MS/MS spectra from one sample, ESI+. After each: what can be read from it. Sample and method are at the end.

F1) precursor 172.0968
VS (over 60%): m/z 126.091 [C7H12NO+]
S (25 to 60%): m/z 112.076 [C6H10NO+],172.097 [C8H14NO3+ precursor]
M (5 to 25%): m/z 55.055 [C4H7+],69.034 [C4H5O+],83.086 [C6H11+],84.081 [C5H10N+],86.096 [C5H12N+],98.096 [C6H12N+],127.021,140.070 [C7H10NO2+],148.977,149.940
W (up to 5%): m/z 150.014
Annotation: Likely formula C8H13NO3 ([M+H]+, ion C8H14NO3+). Confidence 0.82. Retention 85 s.

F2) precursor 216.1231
VS (over 60%): m/z 152.107 [C9H14NO+],180.102 [C10H14NO2+],198.112 [C10H16NO3+],216.123 [C10H18NO4+ precursor]
S (25 to 60%): m/z 97.065 [C6H9O+],198.950
M (5 to 25%): m/z 69.070 [C5H9+],84.081 [C5H10N+],109.101 [C8H13+],138.091 [C8H12NO+],141.048,144.081 [C10H10N+],156.102 [C8H14NO2+],170.117 [C9H16NO2+]
Annotation: Likely formula C10H17NO4 ([M+H]+, ion C10H18NO4+). Confidence 0.93. Retention 94 s.

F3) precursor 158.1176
VS (over 60%): m/z 158.117 [C8H16NO2+ precursor]
S (25 to 60%): m/z 97.065 [C6H9O+]
M (5 to 25%): m/z 55.055 [C4H7+],69.070 [C5H9+],97.101 [C7H13+]
W (up to 5%): m/z 55.935,83.049,84.081,95.085 [C7H11+],98.068,112.112,125.002,128.951,140.107 [C8H14NO+]
Annotation: The ion is C8H16NO2+. Confidence 1.00. Retention 98 s.

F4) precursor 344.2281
VS (over 60%): m/z 89.060 [C4H9O2+],133.086 [C6H13O3+]
S (25 to 60%): m/z 72.081,327.201 [C14H31O8+]
M (5 to 25%): m/z 70.065,84.081,86.096,116.070,127.032,128.040,129.102,177.112 [C8H17O4+],186.124,214.118
Annotation: The ion is C14H34NO8+. Likely class: Organooxygen compounds. Confidence 1.00. Retention 98 s.

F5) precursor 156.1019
VS (over 60%): m/z 139.075 [C8H11O2+],156.102 [C8H14NO2+ precursor]
S (25 to 60%): m/z 67.055 [C5H7+],95.085 [C7H11+]
M (5 to 25%): m/z 69.070 [C5H9+],86.096 [C5H12N+],93.070 [C7H9+],97.065 [C6H9O+],110.060 [C6H8NO+],110.071,111.080 [C7H11O+],126.091 [C7H12NO+],138.091 [C8H12NO+],139.032
Annotation: The ion is C8H14NO2+. Confidence 0.99. Retention 102 s.

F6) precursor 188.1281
VS (over 60%): m/z 138.091 [C8H12NO+]
S (25 to 60%): m/z 110.096 [C7H12N+],156.102 [C8H14NO2+],170.117 [C9H16NO2+]
M (5 to 25%): m/z 69.070 [C5H9+],83.086 [C6H11+],86.096 [C5H12N+],95.085 [C7H11+],96.044 [C5H6NO+],96.081 [C6H10N+],110.060 [C6H8NO+],140.107 [C8H14NO+]
W (up to 5%): m/z 97.065 [C6H9O+],139.095
Annotation: Likely formula C9H17NO3 ([M+H]+, ion C9H18NO3+). Confidence 0.99. Retention 102 s.

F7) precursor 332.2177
VS (over 60%): m/z 72.081 [C4H10N+],173.128 [C8H17N2O2+],201.123 [C9H17N2O3+]
S (25 to 60%): m/z 74.060 [C3H8NO+],86.096 [C5H12N+],128.107 [C7H14NO+],233.149 [C10H21N2O4+],279.206
M (5 to 25%): m/z 70.065 [C4H8N+],84.081 [C5H10N+],127.032,132.102 [C6H14NO2+],164.107 [C10H14NO+],254.118
Annotation: Likely formula C15H29N3O5 ([M+H]+, ion C15H30N3O5+). Confidence 0.97. Retention 105 s.
Possible structures for C15H29N3O5 [M+H]+ (probability): 0.13 Val-Thr-Leu, CC(C)CC(NC(=O)C(NC(=O)C(N)C(C)C)C(C)O)C(=O)O | 0.05 Val-Thr-Ile, CCC(C)C(NC(=O)C(NC(=O)C(N)C(C)C)C(C)O)C(=O)O | 0.82 something else

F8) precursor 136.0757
VS (over 60%): m/z 91.054 [C7H7+]
S (25 to 60%): m/z 136.076 [C8H10NO+ precursor]
W (up to 5%): m/z 56.965,79.054,81.070,92.058,109.065 [C7H9O+],118.065,119.036,119.049,125.031,130.066,134.036
Annotation: The ion is C8H10NO+. Confidence 1.00. Retention 107 s.

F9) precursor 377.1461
VS (over 60%): m/z 243.087,377.145 [C17H21N4O6+ precursor]
M (5 to 25%): m/z 57.034 [C3H5O+],69.034 [C4H5O+],70.065,86.096,99.044 [C5H7O2+],116.071,127.032,172.087 [C10H10N3+],216.078,244.091
W (up to 5%): m/z 323.196,359.131
Annotation: Formula C17H20N4O6, ion [M+H]+. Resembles Riboflavin (Cc1cc2nc3c(O)nc(=O)nc-3n(CC(O)C(O)C(O)CO)c2cc1C) but not peak for peak; possibly an isomer. Retention 109 s.

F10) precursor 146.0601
VS (over 60%): m/z 146.060 [C9H8NO+ precursor]
M (5 to 25%): m/z 118.065 [C8H8N+],122.019,128.049 [C9H6N+]
W (up to 5%): m/z 72.081,84.081,86.096,87.044,91.054 [C7H7+],99.044,112.112,128.070,128.107,129.053
Annotation: The ion is C9H8NO+. Confidence 1.00. Retention 109 s.

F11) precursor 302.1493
VS (over 60%): m/z 159.092 [C10H11N2+]
S (25 to 60%): m/z 170.060 [C11H8NO+],285.123 [C16H17N2O3+]
M (5 to 25%): m/z 70.065,86.096,114.055,116.071,130.065,132.081 [C9H10N+],143.117,144.081 [C10H10N+],172.076,257.128 [C15H17N2O2+],302.149 [C16H20N3O3+ precursor]
Annotation: Tentative: trp-pro (C16H19N3O3, [M+H]+), O=C(O)C1CCCN1C(=O)C(N)Cc1c[nH]c2ccccc12, or a close isomer. Compound class: Organic acids and derivatives > Carboxylic acids and derivatives. Retention 111 s.

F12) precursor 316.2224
VS (over 60%): m/z 86.096 [C5H12N+]
S (25 to 60%): m/z 157.134 [C8H17N2O+],185.128 [C9H17N2O2+]
M (5 to 25%): m/z 128.070 [C6H10NO2+],132.102 [C6H14NO2+],203.139 [C9H19N2O3+]
W (up to 5%): m/z 69.070,70.065 [C4H8N+],72.081,84.081 [C5H10N+],87.100,127.033,128.040,299.138
Annotation: Likely formula C15H29N3O4 ([M+H]+, ion C15H30N3O4+). Confidence 0.97. Retention 117 s.
Possible structures for C15H29N3O4 [M+H]+ (probability): 0.08 Ala-Ile-Ile, CCC(C)C(NC(=O)C(NC(=O)C(C)N)C(C)CC)C(=O)O | 0.06 Ala-Ile-Leu, CCC(C)C(NC(=O)C(C)N)C(=O)NC(CC(C)C)C(=O)O | 0.05 Ala-Leu-Ile, CCC(C)C(NC(=O)C(CC(C)C)NC(=O)C(C)N)C(=O)O | 0.03 Ala-Leu-Leu, CC(C)CC(NC(=O)C(CC(C)C)NC(=O)C(C)N)C(=O)O | 0.78 something else

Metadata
Source given for the study: environmental samples
MS platform: Q Exactive
Preparation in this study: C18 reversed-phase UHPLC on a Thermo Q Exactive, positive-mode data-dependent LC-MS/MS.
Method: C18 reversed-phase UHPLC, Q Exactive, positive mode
Title: EMP 500 Metabolomics
Repository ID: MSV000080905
